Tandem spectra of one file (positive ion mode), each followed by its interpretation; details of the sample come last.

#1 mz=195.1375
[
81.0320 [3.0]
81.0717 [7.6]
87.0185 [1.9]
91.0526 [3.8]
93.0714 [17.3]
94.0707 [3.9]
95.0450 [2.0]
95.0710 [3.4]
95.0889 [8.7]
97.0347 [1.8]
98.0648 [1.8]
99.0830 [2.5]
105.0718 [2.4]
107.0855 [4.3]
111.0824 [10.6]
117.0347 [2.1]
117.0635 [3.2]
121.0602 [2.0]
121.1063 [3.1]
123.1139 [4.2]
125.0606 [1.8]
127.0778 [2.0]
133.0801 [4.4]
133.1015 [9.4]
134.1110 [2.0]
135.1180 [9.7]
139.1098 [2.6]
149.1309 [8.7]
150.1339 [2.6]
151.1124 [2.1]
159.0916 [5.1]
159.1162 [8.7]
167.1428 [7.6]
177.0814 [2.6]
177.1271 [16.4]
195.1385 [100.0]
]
The ion is C12H19O2+. Eluted at 4.2 min.
Fragment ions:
m/z 81.0320 C5H5O+
m/z 91.0526 C7H7+
m/z 93.0714 C7H9+
m/z 107.0855 C8H11+ loss of C4H8O2
m/z 125.0606 C7H9O2+ loss of C5H10
m/z 133.1015 C10H13+ loss of C2H6O2
m/z 135.1180 C10H15+ loss of C2H4O2
m/z 149.1309 C11H17+ loss of CH2O2
m/z 151.1124 C10H15O+ loss of C2H4O
m/z 159.1162 C12H15+ loss of 2 H2O
m/z 167.1428 C11H19O+ loss of CO
m/z 177.1271 C12H17O+ loss of H2O
m/z 195.1385 C12H19O2+ precursor

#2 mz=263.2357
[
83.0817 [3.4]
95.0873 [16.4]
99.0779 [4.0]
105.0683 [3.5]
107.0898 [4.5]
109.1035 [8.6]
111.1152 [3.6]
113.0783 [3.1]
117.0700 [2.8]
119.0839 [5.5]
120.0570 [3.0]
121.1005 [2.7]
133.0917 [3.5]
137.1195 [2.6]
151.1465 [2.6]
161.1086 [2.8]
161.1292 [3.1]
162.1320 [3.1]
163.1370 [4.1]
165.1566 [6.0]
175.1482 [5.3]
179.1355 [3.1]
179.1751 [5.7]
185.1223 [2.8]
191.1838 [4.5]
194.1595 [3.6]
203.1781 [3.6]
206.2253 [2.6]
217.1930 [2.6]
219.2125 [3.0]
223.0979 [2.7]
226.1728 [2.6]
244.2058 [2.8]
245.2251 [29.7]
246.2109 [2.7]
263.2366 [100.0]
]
The ion is C18H31O+. Eluted at 6.2 min.
Fragment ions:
m/z 95.0873 C7H11+
m/z 105.0683 C8H9+
m/z 111.1152 C8H15+
m/z 117.0700 C9H9+
m/z 119.0839 C9H11+
m/z 121.1005 C9H13+
m/z 151.1465 C11H19+
m/z 175.1482 C13H19+ loss of C5H12O
m/z 203.1781 C15H23+ loss of C3H8O
m/z 217.1930 C16H25+ loss of C2H6O
m/z 219.2125 C16H27+ loss of C2H4O
m/z 245.2251 C18H29+ loss of H2O
m/z 263.2366 C18H31O+ precursor

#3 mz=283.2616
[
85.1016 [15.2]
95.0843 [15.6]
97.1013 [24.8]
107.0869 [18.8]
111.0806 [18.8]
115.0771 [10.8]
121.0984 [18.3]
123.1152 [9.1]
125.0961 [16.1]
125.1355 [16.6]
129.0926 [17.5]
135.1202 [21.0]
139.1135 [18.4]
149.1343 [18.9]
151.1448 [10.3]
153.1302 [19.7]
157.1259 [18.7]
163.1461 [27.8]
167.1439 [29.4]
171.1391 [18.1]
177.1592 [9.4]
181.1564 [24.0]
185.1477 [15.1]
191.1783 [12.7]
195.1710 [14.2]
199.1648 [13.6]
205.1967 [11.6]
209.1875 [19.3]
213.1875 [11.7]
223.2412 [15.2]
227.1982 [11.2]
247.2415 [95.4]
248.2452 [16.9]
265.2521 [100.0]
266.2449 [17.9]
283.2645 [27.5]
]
The ion is C18H35O2+. Eluted at 6.5 min.
Fragment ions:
m/z 85.1016 C6H13+
m/z 95.0843 C7H11+
m/z 97.1013 C7H13+
m/z 107.0869 C8H11+
m/z 111.0806 C7H11O+
m/z 115.0771 C6H11O2+
m/z 123.1152 C9H15+
m/z 125.0961 C8H13O+
m/z 129.0926 C7H13O2+
m/z 139.1135 C9H15O+
m/z 149.1343 C11H17+
m/z 167.1439 C11H19O+
m/z 171.1391 C10H19O2+
m/z 205.1967 C15H25+ loss of C3H10O2
m/z 223.2412 C16H31+ loss of C2H4O2
m/z 227.1982 C14H27O2+ loss of C4H8
m/z 247.2415 C18H31+ loss of 2 H2O
m/z 265.2521 C18H33O+ loss of H2O
m/z 283.2645 C18H35O2+ precursor

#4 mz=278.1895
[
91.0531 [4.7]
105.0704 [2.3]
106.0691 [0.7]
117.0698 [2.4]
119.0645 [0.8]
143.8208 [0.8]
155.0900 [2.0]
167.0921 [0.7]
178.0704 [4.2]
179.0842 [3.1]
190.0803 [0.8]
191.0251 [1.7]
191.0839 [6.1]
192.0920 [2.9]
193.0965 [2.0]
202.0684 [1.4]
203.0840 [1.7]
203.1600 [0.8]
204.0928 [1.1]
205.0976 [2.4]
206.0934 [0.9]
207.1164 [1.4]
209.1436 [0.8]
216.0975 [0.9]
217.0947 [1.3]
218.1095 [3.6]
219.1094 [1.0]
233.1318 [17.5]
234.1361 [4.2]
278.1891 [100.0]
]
The ion is C20H24N+. Eluted at 4.1 min.
Fragment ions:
m/z 91.0531 C7H7+
m/z 105.0704 C8H9+
m/z 117.0698 C9H9+
m/z 179.0842 C14H11+ loss of C6H13N
m/z 191.0839 C15H11+ loss of C5H13N
m/z 207.1164 C16H15+ loss of C4H9N
m/z 233.1318 C18H17+ loss of C2H7N
m/z 278.1891 C20H24N+ precursor

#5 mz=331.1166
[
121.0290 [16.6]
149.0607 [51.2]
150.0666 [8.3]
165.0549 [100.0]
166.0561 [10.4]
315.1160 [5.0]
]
C18H19O6+; most likely C18H18O6 as [M+H]+. No structure assigned. Eluted at 4.6 min.
Fragment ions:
m/z 121.0290 C7H5O2+
m/z 149.0607 C9H9O2+
m/z 165.0549 C9H9O3+
Chance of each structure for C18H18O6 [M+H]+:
O=C(OCCOCCOC(=O)c1ccc(O)cc1)c1ccccc1 (in silico) (15%)
O=C(OCCOCCOC(=O)c1ccccc1O)c1ccccc1 (in silico) (3%)
none of these (82%)

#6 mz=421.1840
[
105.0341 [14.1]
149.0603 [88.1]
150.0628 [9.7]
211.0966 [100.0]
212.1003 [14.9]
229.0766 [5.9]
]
The ion is C22H29O8+. Class: Benzene and substituted derivatives. Eluted at 3.3 min.
Fragment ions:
m/z 105.0341 C7H5O+
m/z 149.0603 C9H9O2+
m/z 211.0966 C11H15O4+

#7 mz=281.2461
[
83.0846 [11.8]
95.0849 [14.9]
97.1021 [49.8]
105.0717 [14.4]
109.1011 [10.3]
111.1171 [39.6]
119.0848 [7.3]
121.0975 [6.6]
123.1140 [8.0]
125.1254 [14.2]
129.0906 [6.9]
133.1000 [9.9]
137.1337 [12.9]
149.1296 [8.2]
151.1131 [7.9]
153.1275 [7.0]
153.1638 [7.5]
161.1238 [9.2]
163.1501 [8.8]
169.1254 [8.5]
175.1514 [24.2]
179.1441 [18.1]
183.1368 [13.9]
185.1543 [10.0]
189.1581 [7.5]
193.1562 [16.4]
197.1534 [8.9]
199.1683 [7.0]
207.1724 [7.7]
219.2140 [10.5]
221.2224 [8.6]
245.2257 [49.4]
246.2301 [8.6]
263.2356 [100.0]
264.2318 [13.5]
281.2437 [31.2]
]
The ion is C18H33O2+. Eluted at 6.1 min.
Fragment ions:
m/z 83.0846 C6H11+
m/z 95.0849 C7H11+
m/z 97.1021 C7H13+
m/z 105.0717 C8H9+
m/z 109.1011 C8H13+
m/z 111.1171 C8H15+
m/z 119.0848 C9H11+
m/z 129.0906 C7H13O2+
m/z 133.1000 C10H13+
m/z 137.1337 C10H17+
m/z 151.1131 C10H15O+
m/z 153.1275 C10H17O+
m/z 153.1638 C11H21+
m/z 179.1441 C12H19O+
m/z 183.1368 C11H19O2+ loss of C7H14
m/z 185.1543 C11H21O2+ loss of C7H12
m/z 197.1534 C12H21O2+ loss of C6H12
m/z 199.1683 C12H23O2+ loss of C6H10
m/z 207.1724 C14H23O+ loss of C4H10O
m/z 245.2257 C18H29+ loss of 2 H2O
m/z 263.2356 C18H31O+ loss of H2O

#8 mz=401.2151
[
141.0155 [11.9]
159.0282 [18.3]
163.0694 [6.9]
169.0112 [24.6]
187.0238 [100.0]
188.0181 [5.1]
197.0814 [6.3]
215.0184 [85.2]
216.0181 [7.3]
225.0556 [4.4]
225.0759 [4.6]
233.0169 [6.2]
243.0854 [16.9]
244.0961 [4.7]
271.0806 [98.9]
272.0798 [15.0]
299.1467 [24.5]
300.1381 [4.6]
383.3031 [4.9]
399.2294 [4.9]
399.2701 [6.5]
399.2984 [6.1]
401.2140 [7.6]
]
C20H33O8+; most likely C20H32O8 as [M+H]+. No structure assigned. Class: Carboxylic acids and derivatives. Eluted at 6.3 min.
Fragment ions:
m/z 159.0282 C6H7O5+
m/z 187.0238 C7H7O6+
m/z 197.0814 C10H13O4+
m/z 215.0184 C8H7O7+
m/z 225.0759 C11H13O5+
m/z 243.0854 C11H15O6+
m/z 271.0806 C12H15O7+
m/z 299.1467 C15H23O6+
m/z 401.2140 C20H33O8+ precursor

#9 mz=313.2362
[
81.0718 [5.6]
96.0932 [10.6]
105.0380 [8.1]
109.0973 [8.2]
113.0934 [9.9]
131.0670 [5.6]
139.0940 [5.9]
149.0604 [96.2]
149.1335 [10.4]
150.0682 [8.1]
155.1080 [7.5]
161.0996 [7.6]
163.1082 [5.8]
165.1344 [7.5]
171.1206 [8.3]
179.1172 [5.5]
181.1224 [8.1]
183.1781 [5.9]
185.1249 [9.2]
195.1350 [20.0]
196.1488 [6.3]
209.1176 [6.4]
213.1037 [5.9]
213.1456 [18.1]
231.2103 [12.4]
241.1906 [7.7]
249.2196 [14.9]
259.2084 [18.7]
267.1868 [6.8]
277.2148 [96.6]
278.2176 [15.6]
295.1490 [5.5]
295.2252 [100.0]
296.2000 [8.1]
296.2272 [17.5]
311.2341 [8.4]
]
The ion is C18H33O4+. Eluted at 4.2 min.
Fragment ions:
m/z 149.0604 C9H9O2+
m/z 149.1335 C11H17+
m/z 155.1080 C9H15O2+
m/z 181.1224 C11H17O2+
m/z 231.2103 C17H27+ loss of CH6O4
m/z 249.2196 C17H29O+ loss of CH2O2 + H2O
m/z 259.2084 C18H27O+ loss of 3 H2O
m/z 277.2148 C18H29O2+ loss of 2 H2O
m/z 295.2252 C18H31O3+ loss of H2O

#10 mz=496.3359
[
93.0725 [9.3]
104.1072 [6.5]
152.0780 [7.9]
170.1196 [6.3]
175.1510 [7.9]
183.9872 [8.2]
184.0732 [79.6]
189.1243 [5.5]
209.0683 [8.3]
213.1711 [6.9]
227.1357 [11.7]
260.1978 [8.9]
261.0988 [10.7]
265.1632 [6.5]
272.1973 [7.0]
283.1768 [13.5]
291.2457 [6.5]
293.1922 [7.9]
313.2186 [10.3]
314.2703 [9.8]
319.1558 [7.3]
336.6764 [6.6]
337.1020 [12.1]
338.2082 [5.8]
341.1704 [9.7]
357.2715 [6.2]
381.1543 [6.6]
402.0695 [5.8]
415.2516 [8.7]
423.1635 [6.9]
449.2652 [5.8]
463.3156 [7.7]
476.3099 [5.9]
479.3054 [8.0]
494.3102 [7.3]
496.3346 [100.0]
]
[M+H]+ of LPC 16:0, C24H50NO7P (rule-based lipid annotation). The spectrum gives chain length, not branching or attachment site. Eluted at 5.8 min.
Fragment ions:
m/z 104.1072 C5H14NO+
m/z 184.0732 C5H15NO4P+
m/z 314.2703 C18H36NO3+
m/z 338.2082 C15H33NO5P+
m/z 341.1704 C14H30O7P+
m/z 496.3346 C24H51NO7P+ precursor

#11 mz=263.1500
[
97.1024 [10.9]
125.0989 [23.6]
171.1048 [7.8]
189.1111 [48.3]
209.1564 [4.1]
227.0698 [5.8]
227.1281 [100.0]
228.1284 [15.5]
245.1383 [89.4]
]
C12H23O6+; most likely C12H22O6 as [M+H]+. No structure assigned. Class: Hydroxy acids and derivatives. Eluted at 3.0 min.
Fragment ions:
m/z 97.1024 C7H13+
m/z 189.1111 C9H17O4+ loss of C3H6O2
m/z 227.1281 C12H19O4+ loss of 2 H2O
m/z 245.1383 C12H21O5+ loss of H2O

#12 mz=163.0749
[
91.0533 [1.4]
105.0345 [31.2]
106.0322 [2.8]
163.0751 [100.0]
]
The ion is C10H11O2+. Possibly formed in the source. Eluted at 5.9 min.
Fragment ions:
m/z 91.0533 C7H7+ loss of C3H4O2
m/z 105.0345 C7H5O+ loss of C3H6O
m/z 163.0751 C10H11O2+ precursor

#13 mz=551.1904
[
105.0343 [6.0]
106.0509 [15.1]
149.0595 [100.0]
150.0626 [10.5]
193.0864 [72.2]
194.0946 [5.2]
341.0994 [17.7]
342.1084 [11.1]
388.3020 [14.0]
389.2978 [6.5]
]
C30H31O10+; most likely C30H30O10 as [M+H]+. No structure assigned. Eluted at 6.1 min.
Fragment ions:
m/z 105.0343 C7H5O+
m/z 149.0595 C9H9O2+
m/z 193.0864 C11H13O3+
m/z 341.0994 C19H17O6+
Chance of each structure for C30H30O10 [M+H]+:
O=C(OCCOCCOC(=O)c1ccccc1C(=O)OCCOCCOC(=O)c1ccccc1)c1ccccc1 (in silico) (22%)
none of these (78%)

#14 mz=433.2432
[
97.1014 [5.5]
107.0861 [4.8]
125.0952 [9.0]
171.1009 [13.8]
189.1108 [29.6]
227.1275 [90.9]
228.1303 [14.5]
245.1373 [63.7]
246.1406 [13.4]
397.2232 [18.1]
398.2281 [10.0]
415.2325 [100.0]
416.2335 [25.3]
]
Tentative composition C21H37O9+. Eluted at 4.3 min.
Fragment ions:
m/z 97.1014 C7H13+
m/z 107.0861 C8H11+
m/z 125.0952 C8H13O+
m/z 171.1009 C9H15O3+
m/z 189.1108 C9H17O4+
m/z 227.1275 C12H19O4+
m/z 245.1373 C12H21O5+
m/z 397.2232 C21H33O7+ loss of 2 H2O
m/z 415.2325 C21H35O8+ loss of H2O

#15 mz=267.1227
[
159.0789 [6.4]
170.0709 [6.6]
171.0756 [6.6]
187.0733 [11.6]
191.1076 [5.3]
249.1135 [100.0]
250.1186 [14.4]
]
The ion is C14H19O5+. Eluted at 2.8 min.
Fragment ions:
m/z 159.0789 C11H11O+
m/z 191.1076 C12H15O2+ loss of C2H4O3
m/z 249.1135 C14H17O4+ loss of H2O

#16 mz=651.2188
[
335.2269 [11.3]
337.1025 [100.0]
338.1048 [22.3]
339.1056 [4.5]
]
The ion is C36H36NaO10+. Eluted at 6.0 min.

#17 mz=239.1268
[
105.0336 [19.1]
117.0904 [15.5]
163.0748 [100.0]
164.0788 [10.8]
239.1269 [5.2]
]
C13H19O4+; most likely C13H18O4 as [M+H]+. No structure assigned. Class: Benzene and substituted derivatives. Eluted at 4.1 min.
Fragment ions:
m/z 105.0336 C7H5O+
m/z 117.0904 C6H13O2+
m/z 163.0748 C10H11O2+ loss of C3H8O2
m/z 239.1269 C13H19O4+ precursor
Chance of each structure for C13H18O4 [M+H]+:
1-(2-hydroxypropoxy)propan-2-yl benzoate, CC(O)COCC(C)OC(=O)c1ccccc1 (30%)
3-(3-hydroxypropoxy)propyl benzoate, O=C(OCCCOCCCO)c1ccccc1 (12%)
2-(2-hydroxypropoxy)propyl benzoate, CC(O)COC(C)COC(=O)c1ccccc1 (6%)
1-(1-hydroxypropan-2-yloxy)propan-2-yl benzoate, CC(CO)OCC(C)OC(=O)c1ccccc1 (6%)
2-(1-hydroxypropan-2-yloxy)propyl benzoate, CC(CO)OC(C)COC(=O)c1ccccc1 (3%)
none of these (43%)

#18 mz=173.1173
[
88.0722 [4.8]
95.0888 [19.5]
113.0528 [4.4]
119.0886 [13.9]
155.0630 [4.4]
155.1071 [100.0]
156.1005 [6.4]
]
C9H17O3+; most likely C9H16O3 as [M+H]+. No structure assigned. Eluted at 3.8 min.
Fragment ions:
m/z 155.1071 C9H15O2+ loss of H2O
Chance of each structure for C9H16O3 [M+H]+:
Hexacyclonate, O=C(O)CC1(CO)CCCCC1 (31%)
8-oxo-nonanoic acid, CC(=O)CCCCCCC(=O)O (11%)
FA 9:1+1O, O=CCCCCCCCC(=O)O (5%)
4-oxononanoic acid, CCCCCC(=O)CCC(=O)O (5%)
3-oxo-nonanoic acid, CCCCCCC(=O)CC(=O)O (4%)
none of these (44%)

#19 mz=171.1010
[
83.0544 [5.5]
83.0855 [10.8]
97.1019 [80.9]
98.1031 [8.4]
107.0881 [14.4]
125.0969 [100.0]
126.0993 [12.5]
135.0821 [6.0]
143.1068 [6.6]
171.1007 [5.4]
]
The ion is C9H15O3+. Eluted at 3.1 min.
Fragment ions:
m/z 83.0855 C6H11+ loss of C3H4O3
m/z 97.1019 C7H13+ loss of C2H2O3
m/z 125.0969 C8H13O+ loss of CH2O2
m/z 135.0821 C9H11O+ loss of 2 H2O
m/z 143.1068 C8H15O2+ loss of CO
m/z 171.1007 C9H15O3+ precursor

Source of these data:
Species: Homo sapiens
MS platform: maXis
Extract: 80% methanol
Treatment: decomposition of donor body outdoors
Material: skin swab
Method: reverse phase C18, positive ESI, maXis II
Clinical group: deceased
Study: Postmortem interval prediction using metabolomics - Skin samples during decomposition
